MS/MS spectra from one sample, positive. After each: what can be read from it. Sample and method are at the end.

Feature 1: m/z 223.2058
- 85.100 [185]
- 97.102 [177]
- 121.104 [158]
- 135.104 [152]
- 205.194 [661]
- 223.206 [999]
Assigned ions: 205.194 C15H25+, 97.102 C7H13+, 85.100 C6H13+. Ion formula C15H27O+; adduct and structure open. Estimated probability 1.00. Retention 6.4 min.

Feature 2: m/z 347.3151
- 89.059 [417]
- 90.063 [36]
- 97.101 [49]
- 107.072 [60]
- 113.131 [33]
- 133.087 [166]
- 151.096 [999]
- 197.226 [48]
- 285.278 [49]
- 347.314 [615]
Fragment formulas: 285.278 C18H37O2+, 151.096 C6H15O4+. Ion formula C20H43O4+; adduct and structure open. Likely class: Organooxygen compounds. Estimated probability 1.00. Retention 6.5 min.

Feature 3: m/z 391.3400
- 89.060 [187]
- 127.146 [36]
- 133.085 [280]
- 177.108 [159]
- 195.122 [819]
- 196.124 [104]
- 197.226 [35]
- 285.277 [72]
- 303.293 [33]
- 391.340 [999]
Assigned ions: 285.277 C18H37O2+, 195.122 C8H19O5+. Likely formula C22H46O5 ([M+H]+, ion C22H47O5+). Estimated probability 0.96. Retention 6.5 min.
Chance of each structure for C22H46O5 [M+H]+: 0.48 2-[2-[2-(2-tetradecoxyethoxy)ethoxy]ethoxy]ethanol, CCCCCCCCCCCCCCOCCOCCOCCOCCO | 0.52 something else

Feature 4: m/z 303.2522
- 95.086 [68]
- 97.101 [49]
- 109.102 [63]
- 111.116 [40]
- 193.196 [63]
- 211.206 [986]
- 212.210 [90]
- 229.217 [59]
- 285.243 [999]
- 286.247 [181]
Neutral losses: H2O (water) to 285.243, C3H6O2 (methyl acetate or propionic acid) to 229.217. MG 14:0, C17H34O4, [M+H]+ (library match). Retention 6.5 min.

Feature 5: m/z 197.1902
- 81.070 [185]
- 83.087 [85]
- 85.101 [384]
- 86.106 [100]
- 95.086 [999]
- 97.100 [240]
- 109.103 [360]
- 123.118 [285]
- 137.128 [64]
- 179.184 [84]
Fragments: 123.118 C9H15+, 97.100 C7H13+, 95.086 C7H11+, 85.101 C6H13+, 81.070 C6H9+. Ion formula C13H25O+; adduct and structure open. Estimated probability 1.00. Retention 6.7 min.

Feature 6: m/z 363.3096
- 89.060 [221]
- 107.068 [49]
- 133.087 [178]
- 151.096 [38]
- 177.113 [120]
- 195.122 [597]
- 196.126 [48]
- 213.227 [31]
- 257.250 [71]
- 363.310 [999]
Fragment formulas: 195.122 C8H19O5+, 151.096 C6H15O4+. Tentative: 3,6,9,12-Tetraoxatetracosan-1-ol (C20H42O5, [M+H]+), CCCCCCCCCCCCOCCOCCOCCOCCO, or a close isomer. Chain isomers are possible. Retention 6.7 min.

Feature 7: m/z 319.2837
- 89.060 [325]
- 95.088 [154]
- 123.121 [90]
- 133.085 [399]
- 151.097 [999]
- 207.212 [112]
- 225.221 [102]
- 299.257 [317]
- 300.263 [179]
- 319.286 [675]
Peaks explained: 225.221 C15H29O+, 151.097 C6H15O4+. Likely formula C18H38O4 ([M+H]+, ion C18H39O4+). Estimated probability 0.95. Retention 6.7 min.
Chance of each structure for C18H38O4 [M+H]+: 0.30 Triethylene Glycol Monododecyl Ether, CCCCCCCCCCCCOCCOCCOCCO | 0.70 something else

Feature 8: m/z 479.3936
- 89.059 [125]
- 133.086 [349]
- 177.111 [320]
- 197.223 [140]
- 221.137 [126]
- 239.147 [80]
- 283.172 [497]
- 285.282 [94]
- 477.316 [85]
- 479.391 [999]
Likely formula C26H54O7 ([M+H]+, ion C26H55O7+). Likely class: Organooxygen compounds. Estimated probability 0.94. Retention 6.8 min.
Chance of each structure for C26H54O7 [M+H]+: 0.47 3,6,9,12,15,18-Hexaoxadotriacontan-1-ol, CCCCCCCCCCCCCCOCCOCCOCCOCCOCCOCCO | 0.53 something else

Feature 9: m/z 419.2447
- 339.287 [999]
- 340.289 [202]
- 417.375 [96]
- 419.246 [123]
Likely formula C19H40O6S ([M+Na]+, ion C19H40NaO6S+). Estimated probability 0.96. Retention 6.9 min.
Chance of each structure for C19H40O6S [M+Na]+: 0.20 2-(2-pentadecoxyethoxy)ethyl hydrogen sulfate, CCCCCCCCCCCCCCCOCCOCCOS(=O)(=O)O | 0.07 1,3-bis(2-ethylhexoxy)propan-2-yl hydrogen sulfate, CCCCC(CC)COCC(COCC(CC)CCCC)OS(=O)(=O)O | 0.06 [(2R)-3-hexadecoxy-2-hydroxypropyl] hydrogen sulfate, CCCCCCCCCCCCCCCCOCC(O)COS(=O)(=O)O | 0.05 1,3-bis(6-methylheptoxy)propan-2-yl hydrogen sulfate, CC(C)CCCCCOCC(COCCCCCC(C)C)OS(=O)(=O)O | 0.62 something else

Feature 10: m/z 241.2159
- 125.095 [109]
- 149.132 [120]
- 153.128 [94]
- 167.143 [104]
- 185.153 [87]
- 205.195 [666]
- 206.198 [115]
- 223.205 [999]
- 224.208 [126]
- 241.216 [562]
Likely formula C15H28O2 ([M+H]+, ion C15H29O2+). Estimated probability 0.94. Retention 6.9 min.

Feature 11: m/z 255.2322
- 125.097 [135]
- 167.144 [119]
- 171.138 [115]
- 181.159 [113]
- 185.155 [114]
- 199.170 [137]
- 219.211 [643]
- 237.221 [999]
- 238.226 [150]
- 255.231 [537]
Fragment formulas: 237.221 C16H29O+, 219.211 C16H27+, 199.170 C12H23O2+. Ion formula C16H31O2+; adduct and structure open. Estimated probability 1.00. Retention 7.2 min.

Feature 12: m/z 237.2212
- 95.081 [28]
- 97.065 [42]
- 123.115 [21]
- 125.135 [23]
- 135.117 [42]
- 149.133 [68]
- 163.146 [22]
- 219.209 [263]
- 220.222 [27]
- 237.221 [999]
Peaks explained: 219.209 C16H27+, 149.133 C11H17+. Ion formula C16H29O+; adduct and structure open. Estimated probability 1.00. Retention 7.2 min.

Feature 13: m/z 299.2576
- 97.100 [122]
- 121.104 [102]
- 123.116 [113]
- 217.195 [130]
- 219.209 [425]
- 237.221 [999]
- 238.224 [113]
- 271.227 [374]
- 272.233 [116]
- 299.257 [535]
Ion formula C18H35O3+; adduct and structure open. Estimated probability 1.00. Retention 7.3 min.

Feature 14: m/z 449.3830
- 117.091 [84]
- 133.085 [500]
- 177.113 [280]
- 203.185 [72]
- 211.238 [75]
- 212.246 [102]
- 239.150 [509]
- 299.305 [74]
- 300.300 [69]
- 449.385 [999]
Fragment formulas: 239.150 C10H23O6+, 117.091 C6H13O2+. Likely formula C25H52O6 ([M+H]+, ion C25H53O6+). Estimated probability 0.95. Retention 7.3 min.
Chance of each structure for C25H52O6 [M+H]+: 0.38 CCCCCCCCCCCCCCCOCCOCCOCCOCCOCCO | 0.08 CCCCCCCCCCOCCOCCOCCOCCOCCOCCCCC | 0.06 CCCCCCCCOCCOCCOCCOCCOCCOCCCCCCC | 0.48 something else

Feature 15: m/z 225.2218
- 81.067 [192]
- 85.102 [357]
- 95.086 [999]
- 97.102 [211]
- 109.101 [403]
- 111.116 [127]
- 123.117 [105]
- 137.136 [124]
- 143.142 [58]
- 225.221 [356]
Main product ions: 109.101 C8H13+, 95.086 C7H11+. Ion formula C15H29O+; adduct and structure open. Estimated probability 1.00. Retention 7.3 min.

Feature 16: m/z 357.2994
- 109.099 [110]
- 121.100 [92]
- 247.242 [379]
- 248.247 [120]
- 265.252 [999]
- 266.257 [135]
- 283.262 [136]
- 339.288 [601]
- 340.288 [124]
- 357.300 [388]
Fragments: 339.288 C21H39O3+, 283.262 C18H35O2+, 265.252 C18H33O+, 247.242 C18H31+. Likely formula C21H40O4 ([M+H]+, ion C21H41O4+). Estimated probability 0.97. Retention 7.3 min.

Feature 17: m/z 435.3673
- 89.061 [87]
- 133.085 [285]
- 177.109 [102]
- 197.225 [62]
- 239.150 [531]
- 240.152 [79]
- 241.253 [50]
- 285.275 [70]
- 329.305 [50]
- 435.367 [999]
Peaks explained: 329.305 C20H41O3+, 241.253 C16H33O+, 239.150 C10H23O6+, 197.225 C14H29+. Likely formula C24H50O6 ([M+H]+, ion C24H51O6+). Estimated probability 0.94. Retention 7.4 min.
Chance of each structure for C24H50O6 [M+H]+: 0.47 CCCCCCCCCCCCCCOCCOCCOCCOCCOCCO | 0.53 something else

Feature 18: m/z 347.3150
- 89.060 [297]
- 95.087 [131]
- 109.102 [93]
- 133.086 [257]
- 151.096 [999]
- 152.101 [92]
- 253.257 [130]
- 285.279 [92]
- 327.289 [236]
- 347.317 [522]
Likely formula C20H42O4 ([M+H]+, ion C20H43O4+). Estimated probability 0.95. Retention 7.4 min.
Chance of each structure for C20H42O4 [M+H]+: 0.60 2-[2-(2-tetradecoxyethoxy)ethoxy]ethanol, CCCCCCCCCCCCCCOCCOCCOCCO | 0.40 something else

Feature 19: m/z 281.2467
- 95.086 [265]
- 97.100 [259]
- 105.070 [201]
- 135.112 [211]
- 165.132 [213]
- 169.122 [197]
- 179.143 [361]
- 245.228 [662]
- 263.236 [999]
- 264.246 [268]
Assigned ions: 263.236 C18H31O+, 179.143 C12H19O+. Ion formula C18H33O2+; adduct and structure open. Estimated probability 1.00. Retention 7.5 min.

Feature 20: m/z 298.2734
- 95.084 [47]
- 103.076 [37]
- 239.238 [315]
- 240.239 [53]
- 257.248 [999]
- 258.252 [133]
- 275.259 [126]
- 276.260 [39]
Fragment formulas: 257.248 C16H33O2+, 239.238 C16H31O+. Ion formula C18H36NO2+; adduct and structure open. Estimated probability 0.95. Retention 7.6 min.

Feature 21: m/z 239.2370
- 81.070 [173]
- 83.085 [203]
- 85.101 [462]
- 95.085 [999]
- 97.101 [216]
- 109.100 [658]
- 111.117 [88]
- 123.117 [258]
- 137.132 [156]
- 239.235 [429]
Peaks explained: 109.100 C8H13+, 95.085 C7H11+. Ion formula C16H31O+; adduct and structure open. Estimated probability 1.00. Retention 7.6 min.

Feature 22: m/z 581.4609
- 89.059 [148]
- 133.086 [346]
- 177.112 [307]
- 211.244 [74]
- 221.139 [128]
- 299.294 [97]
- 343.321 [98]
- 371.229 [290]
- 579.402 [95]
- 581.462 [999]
Fragment formulas: 371.229 C16H35O9+, 343.321 C21H43O3+, 299.294 C19H39O2+. Likely formula C31H64O9 ([M+H]+, ion C31H65O9+). Likely class: Organooxygen compounds. Estimated probability 0.94. Retention 7.6 min.
Chance of each structure for C31H64O9 [M+H]+: 0.28 CCCCCCCCCCCCCCCOCCOCCOCCOCCOCCOCCOCCOCCO | 0.72 something else

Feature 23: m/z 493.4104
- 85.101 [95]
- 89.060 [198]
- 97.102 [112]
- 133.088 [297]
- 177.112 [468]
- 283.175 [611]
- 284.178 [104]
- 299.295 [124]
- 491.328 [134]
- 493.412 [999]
Fragments: 299.295 C19H39O2+, 283.175 C12H27O7+. Likely formula C27H56O7 ([M+H]+, ion C27H57O7+). Likely class: Organooxygen compounds. Estimated probability 0.95. Retention 7.7 min.
Chance of each structure for C27H56O7 [M+H]+: 0.45 CCCCCCCCCCCCCCCOCCOCCOCCOCCOCCOCCO | 0.04 CC(C)CCCC(C)CCCC(C)CCOCCOCCOCCOCCOCCOCCO | 0.51 something else

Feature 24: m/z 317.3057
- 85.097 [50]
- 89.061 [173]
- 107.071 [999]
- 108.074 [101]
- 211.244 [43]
Likely formula C19H40O3 ([M+H]+, ion C19H41O3+). Estimated probability 0.97. Retention 7.8 min.
Chance of each structure for C19H40O3 [M+H]+: 0.50 2-(2-pentadecoxyethoxy)ethanol, CCCCCCCCCCCCCCCOCCOCCO | 0.04 2-[2-(3,7,11-trimethyldodecoxy)ethoxy]ethanol, CC(C)CCCC(C)CCCC(C)CCOCCOCCO | 0.46 something else

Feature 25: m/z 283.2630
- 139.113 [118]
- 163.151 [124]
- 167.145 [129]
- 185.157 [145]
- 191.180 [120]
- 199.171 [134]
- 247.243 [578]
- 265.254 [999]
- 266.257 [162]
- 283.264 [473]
Main product ions: 265.254 C18H33O+, 247.243 C18H31+. Ion formula C18H35O2+; adduct and structure open. Estimated probability 1.00. Retention 7.8 min.

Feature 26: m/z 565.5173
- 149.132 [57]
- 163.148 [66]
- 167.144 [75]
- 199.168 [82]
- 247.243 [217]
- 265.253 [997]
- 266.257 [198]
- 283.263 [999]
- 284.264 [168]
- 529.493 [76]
Assigned ions: 529.493 C36H65O2+, 283.263 C18H35O2+, 265.253 C18H33O+, 247.243 C18H31+, 199.168 C12H23O2+, 167.144 C11H19O+. Ion formula C36H69O4+; adduct and structure open. Estimated probability 1.00. Retention 7.8 min.

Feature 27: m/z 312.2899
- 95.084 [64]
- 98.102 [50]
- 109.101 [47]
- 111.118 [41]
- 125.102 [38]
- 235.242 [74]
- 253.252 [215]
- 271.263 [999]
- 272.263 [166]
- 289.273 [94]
Peaks explained: 271.263 C17H35O2+, 253.252 C17H33O+, 235.242 C17H31+. Ion formula C19H38NO2+; adduct and structure open. Estimated probability 0.97. Retention 7.9 min.

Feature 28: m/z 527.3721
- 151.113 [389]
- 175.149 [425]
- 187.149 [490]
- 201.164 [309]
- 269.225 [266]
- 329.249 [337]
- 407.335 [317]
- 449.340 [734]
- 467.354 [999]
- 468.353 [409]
Fragments: 467.354 C31H47O3+, 449.340 C31H45O2+, 187.149 C14H19+, 175.149 C13H19+. Ion formula C33H51O5+; adduct and structure open. Estimated probability 0.99. Retention 8.0 min.
Chance of each structure for C33H50O5 [M+H]+: 0.06 COC(=O)C12CCC3(C)C(=CCC4C5(C)CCC(=O)C(C)(C)C5CCC43C)C1CC(C)(C)C(OC(C)=O)C2 | 0.05 COC(=O)C12CCC(C)=C(C=CC34OC3(C)CCC3C(C)(C)C(OC(C)=O)CCC34C)C1CC(C)(C)CC2 | 0.89 something else

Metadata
Source: Homo sapiens
Mass spectrometer: maXis
Preparation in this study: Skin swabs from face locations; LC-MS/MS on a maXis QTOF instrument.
Treatment: Colgate facial cleanser
Time: day 14, 24 hours after use
Material: facial skin swab
Data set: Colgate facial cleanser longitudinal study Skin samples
